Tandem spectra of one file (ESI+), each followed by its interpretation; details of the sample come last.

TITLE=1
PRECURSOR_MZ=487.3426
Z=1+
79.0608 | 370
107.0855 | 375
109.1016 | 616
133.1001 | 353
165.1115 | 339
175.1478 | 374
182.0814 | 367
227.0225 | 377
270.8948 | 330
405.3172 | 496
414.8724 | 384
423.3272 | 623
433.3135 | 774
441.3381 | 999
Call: The ion is C30H47O5+. Eluted at 397 s.
Fragment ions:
- m/z 107.0855 C8H11+
- m/z 109.1016 C8H13+
- m/z 165.1115 C7H17O4+
- m/z 175.1478 C13H19+
- m/z 423.3272 C29H43O2+
- m/z 441.3381 C29H45O3+
Candidates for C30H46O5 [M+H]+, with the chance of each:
- CC1CCC2(C(=O)O)CCC3(C)C(=CC(=O)C4C5(C)CC(O)C(O)C(C)(C)C5CCC43C)C2C1C (0.13)
- CC1(C)CCC2(C(=O)O)CCC3(CO)C(=CC(=O)C4C5(C)CCC(O)C(C)(C)C5CCC43C)C2C1 (0.05)
- not listed (0.82)

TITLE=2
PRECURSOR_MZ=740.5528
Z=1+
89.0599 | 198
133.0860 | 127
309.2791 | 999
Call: Ion C38H78NO12+, likely [M+NH4]+ of C38H74O12; structure open. Class: Fatty Acyls. Eluted at 401 s.
Fragment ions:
- m/z 89.0599 C4H9O2+
- m/z 133.0860 C6H13O3+
- m/z 309.2791 C20H37O2+
Candidates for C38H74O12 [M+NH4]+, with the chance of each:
- CCCCCCCCC=CCCCCCCCC(=O)OCCOCCOCCOCCOCCOCCOCCOCCOCCOCCO (in silico) (0.22)
- not listed (0.78)

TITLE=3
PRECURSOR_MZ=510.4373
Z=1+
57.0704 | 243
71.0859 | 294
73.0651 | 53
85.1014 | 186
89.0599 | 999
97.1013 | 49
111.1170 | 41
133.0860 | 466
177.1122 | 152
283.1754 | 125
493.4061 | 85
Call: Ion C27H60NO7+, likely [M+NH4]+ of C27H56O7; structure open. Class: Organooxygen compounds. Eluted at 402 s.
Fragment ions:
- m/z 57.0704 C4H9+
- m/z 71.0859 C5H11+
- m/z 73.0651 C4H9O+
- m/z 85.1014 C6H13+
- m/z 97.1013 C7H13+
- m/z 111.1170 C8H15+
- m/z 283.1754 C12H27O7+
Candidates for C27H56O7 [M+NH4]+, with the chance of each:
- CCCCCCCCCCCCCCCOCCOCCOCCOCCOCCOCCO (0.53)
- not listed (0.47)

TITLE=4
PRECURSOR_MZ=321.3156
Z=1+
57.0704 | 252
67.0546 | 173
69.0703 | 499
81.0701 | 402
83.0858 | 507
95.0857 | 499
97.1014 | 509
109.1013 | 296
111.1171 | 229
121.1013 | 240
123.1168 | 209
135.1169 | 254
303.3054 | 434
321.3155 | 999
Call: The ion is C22H41O+. Eluted at 403 s.
Fragment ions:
- m/z 57.0704 C4H9+
- m/z 67.0546 C5H7+
- m/z 69.0703 C5H9+
- m/z 81.0701 C6H9+
- m/z 83.0858 C6H11+
- m/z 95.0857 C7H11+
- m/z 97.1014 C7H13+
- m/z 109.1013 C8H13+
- m/z 111.1171 C8H15+
- m/z 121.1013 C9H13+
- m/z 123.1168 C9H15+
- m/z 135.1169 C10H15+
- m/z 303.3054 C22H39+
- m/z 321.3155 C22H41O+ precursor

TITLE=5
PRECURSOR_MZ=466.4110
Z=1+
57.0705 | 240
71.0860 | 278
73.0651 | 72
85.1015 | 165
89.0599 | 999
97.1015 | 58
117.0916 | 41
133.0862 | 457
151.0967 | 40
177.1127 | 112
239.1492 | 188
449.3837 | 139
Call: Ion C25H56NO6+, likely [M+NH4]+ of C25H52O6; structure open. Class: Organooxygen compounds. Eluted at 404 s.
Fragment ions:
- m/z 57.0705 C4H9+
- m/z 71.0860 C5H11+
- m/z 73.0651 C4H9O+
- m/z 85.1015 C6H13+
- m/z 97.1015 C7H13+
- m/z 117.0916 C6H13O2+
- m/z 151.0967 C6H15O4+
- m/z 239.1492 C10H23O6+
- m/z 449.3837 C25H53O6+
Candidates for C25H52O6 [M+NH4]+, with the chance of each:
- CCCCCCCCCCCCCCCOCCOCCOCCOCCOCCO (0.30)
- not listed (0.70)

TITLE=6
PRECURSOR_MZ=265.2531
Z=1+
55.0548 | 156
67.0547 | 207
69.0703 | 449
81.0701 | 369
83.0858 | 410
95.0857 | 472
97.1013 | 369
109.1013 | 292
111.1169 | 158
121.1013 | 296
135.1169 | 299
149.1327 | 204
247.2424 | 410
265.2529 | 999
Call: The ion is C18H33O+. Class: Fatty Acyls. Eluted at 406 s.
Fragment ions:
- m/z 55.0548 C4H7+
- m/z 67.0547 C5H7+
- m/z 69.0703 C5H9+
- m/z 81.0701 C6H9+
- m/z 83.0858 C6H11+
- m/z 95.0857 C7H11+
- m/z 97.1013 C7H13+
- m/z 109.1013 C8H13+
- m/z 111.1169 C8H15+
- m/z 121.1013 C9H13+
- m/z 135.1169 C10H15+
- m/z 149.1327 C11H17+
- m/z 247.2424 C18H31+
- m/z 265.2529 C18H33O+ precursor

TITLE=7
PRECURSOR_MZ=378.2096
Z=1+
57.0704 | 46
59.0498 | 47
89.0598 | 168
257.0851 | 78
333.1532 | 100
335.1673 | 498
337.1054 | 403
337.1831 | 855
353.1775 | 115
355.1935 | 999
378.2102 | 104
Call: No annotation. Eluted at 407 s.

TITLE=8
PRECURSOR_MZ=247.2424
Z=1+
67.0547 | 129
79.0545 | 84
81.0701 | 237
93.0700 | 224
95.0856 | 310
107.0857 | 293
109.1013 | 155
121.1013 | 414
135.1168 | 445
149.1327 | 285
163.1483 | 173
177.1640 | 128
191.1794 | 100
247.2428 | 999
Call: The ion is C18H31+. Eluted at 408 s.
Fragment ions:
- m/z 67.0547 C5H7+
- m/z 79.0545 C6H7+
- m/z 81.0701 C6H9+
- m/z 93.0700 C7H9+
- m/z 95.0856 C7H11+
- m/z 107.0857 C8H11+
- m/z 109.1013 C8H13+
- m/z 121.1013 C9H13+
- m/z 135.1168 C10H15+
- m/z 149.1327 C11H17+
- m/z 163.1483 C12H19+
- m/z 177.1640 C13H21+
- m/z 191.1794 C14H23+
- m/z 247.2428 C18H31+ precursor

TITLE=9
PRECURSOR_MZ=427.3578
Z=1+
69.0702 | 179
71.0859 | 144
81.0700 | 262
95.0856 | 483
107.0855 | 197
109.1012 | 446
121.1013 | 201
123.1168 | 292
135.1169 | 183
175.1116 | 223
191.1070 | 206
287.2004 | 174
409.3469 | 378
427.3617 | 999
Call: No confident match or formula. Eluted at 409 s.

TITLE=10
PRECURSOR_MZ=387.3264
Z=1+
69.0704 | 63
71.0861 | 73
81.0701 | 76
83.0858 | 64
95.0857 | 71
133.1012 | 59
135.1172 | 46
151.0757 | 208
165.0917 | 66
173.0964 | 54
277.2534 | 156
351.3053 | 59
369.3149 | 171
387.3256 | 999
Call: The ion is C26H43O2+. Eluted at 411 s.
Fragment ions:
- m/z 69.0704 C5H9+
- m/z 71.0861 C5H11+
- m/z 81.0701 C6H9+
- m/z 83.0858 C6H11+
- m/z 95.0857 C7H11+
- m/z 133.1012 C10H13+
- m/z 135.1172 C10H15+
- m/z 151.0757 C9H11O2+
- m/z 165.0917 C10H13O2+
- m/z 173.0964 C12H13O+
- m/z 277.2534 C19H33O+
- m/z 351.3053 C26H39+
- m/z 369.3149 C26H41O+
- m/z 387.3256 C26H43O2+ precursor

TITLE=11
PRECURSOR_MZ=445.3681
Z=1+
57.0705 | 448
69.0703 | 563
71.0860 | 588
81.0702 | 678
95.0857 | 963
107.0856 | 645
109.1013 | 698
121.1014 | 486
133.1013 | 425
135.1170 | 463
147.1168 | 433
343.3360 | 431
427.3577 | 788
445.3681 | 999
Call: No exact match. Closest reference: Cholestan-3-One, CC(C)CCCC(C)C1CCC2C3CCC4CC(=O)CCC4(C)C3CCC12C ([M+H]+ 387.3621), shifted by +58.0055 (+C2H2O2). Formula C29H48O3, [M+H]+. The formula is firmer than the structure. Eluted at 413 s.
Fragment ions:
- m/z 57.0705 C4H9+
- m/z 69.0703 C5H9+
- m/z 71.0860 C5H11+
- m/z 81.0702 C6H9+
- m/z 95.0857 C7H11+
- m/z 107.0856 C8H11+
- m/z 109.1013 C8H13+
- m/z 121.1014 C9H13+
- m/z 133.1013 C10H13+
- m/z 135.1170 C10H15+
- m/z 147.1168 C11H15+
- m/z 445.3681 C29H49O3+ precursor

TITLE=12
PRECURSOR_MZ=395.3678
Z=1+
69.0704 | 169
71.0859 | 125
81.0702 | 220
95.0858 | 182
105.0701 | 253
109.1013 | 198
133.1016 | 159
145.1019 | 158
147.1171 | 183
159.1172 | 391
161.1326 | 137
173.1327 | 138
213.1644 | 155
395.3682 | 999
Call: The ion is C29H47+. Eluted at 418 s.
Fragment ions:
- m/z 69.0704 C5H9+
- m/z 71.0859 C5H11+
- m/z 81.0702 C6H9+
- m/z 95.0858 C7H11+
- m/z 105.0701 C8H9+
- m/z 109.1013 C8H13+
- m/z 133.1016 C10H13+
- m/z 145.1019 C11H13+
- m/z 147.1171 C11H15+
- m/z 159.1172 C12H15+
- m/z 161.1326 C12H17+
- m/z 173.1327 C13H17+
- m/z 213.1644 C16H21+
- m/z 395.3682 C29H47+ precursor

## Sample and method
Species: Homo sapiens
Acquired on: Q Exactive
Sample metadata: material: saliva swab; treatment: bacteriophage therapy with antibiotics; time: day 2; clinical group: Staphylococcus aureus device infection; method: C18 reverse phase, positive ESI, Q Exactive; extract: methanol-water (4:1)
Data set: Bacteriophage
Tags: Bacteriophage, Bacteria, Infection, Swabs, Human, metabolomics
